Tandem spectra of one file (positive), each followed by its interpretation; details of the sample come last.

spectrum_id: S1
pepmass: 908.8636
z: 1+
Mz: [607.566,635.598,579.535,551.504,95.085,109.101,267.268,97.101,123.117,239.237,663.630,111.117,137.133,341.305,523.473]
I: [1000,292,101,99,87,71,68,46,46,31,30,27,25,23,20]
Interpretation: Lipid: TG 54:0 (C57H110O6, [M+NH4]+). Retention time: 1796 s.
Peak assignments: 95.085 C7H11+ | 97.101 C7H13+ | 109.101 C8H13+ | 123.117 C9H15+ | 267.268 C18H35O+ | 551.504 C35H67O4+ | 579.535 C37H71O4+ | 607.566 C39H75O4+ | 635.598 C41H79O4+

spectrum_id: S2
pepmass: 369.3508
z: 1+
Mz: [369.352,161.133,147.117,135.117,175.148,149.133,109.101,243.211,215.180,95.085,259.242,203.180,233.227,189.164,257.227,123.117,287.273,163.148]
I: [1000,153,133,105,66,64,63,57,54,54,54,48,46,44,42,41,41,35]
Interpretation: Ion formula C27H45+; adduct and structure open. Likely class: Steroids and steroid derivatives. Estimated probability 1.00. Retention time: 1799 s.
Peak assignments: 95.085 C7H11+ | 109.101 C8H13+ | 123.117 C9H15+ | 135.117 C10H15+ | 147.117 C11H15+ | 149.133 C11H17+ | 161.133 C12H17+ | 163.148 C12H19+ | 175.148 C13H19+ | 189.164 C14H21+ | 203.180 C15H23+ | 215.180 C16H23+ | 233.227 C17H29+ | 243.211 C18H27+ | 257.227 C19H29+ | 259.242 C19H31+ | 287.273 C21H35+ | 369.352 C27H45+ (precursor)

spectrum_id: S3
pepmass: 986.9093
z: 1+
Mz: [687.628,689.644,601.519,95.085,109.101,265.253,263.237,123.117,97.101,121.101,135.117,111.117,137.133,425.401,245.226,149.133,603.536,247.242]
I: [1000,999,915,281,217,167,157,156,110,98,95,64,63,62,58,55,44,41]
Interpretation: Level 3: TG 60:3 | C63H116O6 | [M+NH4]+. Retention time: 1800 s.
Peak assignments: 95.085 C7H11+ | 97.101 C7H13+ | 109.101 C8H13+ | 111.117 C8H15+ | 121.101 C9H13+ | 123.117 C9H15+ | 135.117 C10H15+ | 137.133 C10H17+ | 149.133 C11H17+ | 245.226 C18H29+ | 247.242 C18H31+ | 263.237 C18H31O+ | 265.253 C18H33O+ | 425.401 C27H53O3+ | 601.519 C39H69O4+ | 603.536 C39H71O4+ | 687.628 C45H83O4+ | 689.644 C45H85O4+

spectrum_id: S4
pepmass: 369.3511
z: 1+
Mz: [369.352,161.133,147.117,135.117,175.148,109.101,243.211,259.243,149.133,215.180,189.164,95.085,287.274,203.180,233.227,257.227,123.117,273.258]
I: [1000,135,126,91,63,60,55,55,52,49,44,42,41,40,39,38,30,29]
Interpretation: Ion formula C27H45+; adduct and structure open. Likely class: Steroids and steroid derivatives. Estimated probability 1.00. Retention time: 1810 s.
Peak assignments: 95.085 C7H11+ | 109.101 C8H13+ | 123.117 C9H15+ | 135.117 C10H15+ | 147.117 C11H15+ | 149.133 C11H17+ | 161.133 C12H17+ | 175.148 C13H19+ | 189.164 C14H21+ | 203.180 C15H23+ | 215.180 C16H23+ | 233.227 C17H29+ | 243.211 C18H27+ | 257.227 C19H29+ | 259.243 C19H31+ | 273.258 C20H33+ | 287.274 C21H35+ | 369.352 C27H45+ (precursor)

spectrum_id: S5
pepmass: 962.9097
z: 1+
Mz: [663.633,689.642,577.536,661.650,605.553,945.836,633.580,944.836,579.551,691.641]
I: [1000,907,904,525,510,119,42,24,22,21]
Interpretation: Level 3: TG 58:1 | C61H116O6 | [M+NH4]+. Retention time: 1842 s.
Peak assignments: 605.553 C39H73O4+ | 633.580 C41H77O4+ | 661.650 C44H85O3+

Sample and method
MS platform: LTQ Velos ETD
Study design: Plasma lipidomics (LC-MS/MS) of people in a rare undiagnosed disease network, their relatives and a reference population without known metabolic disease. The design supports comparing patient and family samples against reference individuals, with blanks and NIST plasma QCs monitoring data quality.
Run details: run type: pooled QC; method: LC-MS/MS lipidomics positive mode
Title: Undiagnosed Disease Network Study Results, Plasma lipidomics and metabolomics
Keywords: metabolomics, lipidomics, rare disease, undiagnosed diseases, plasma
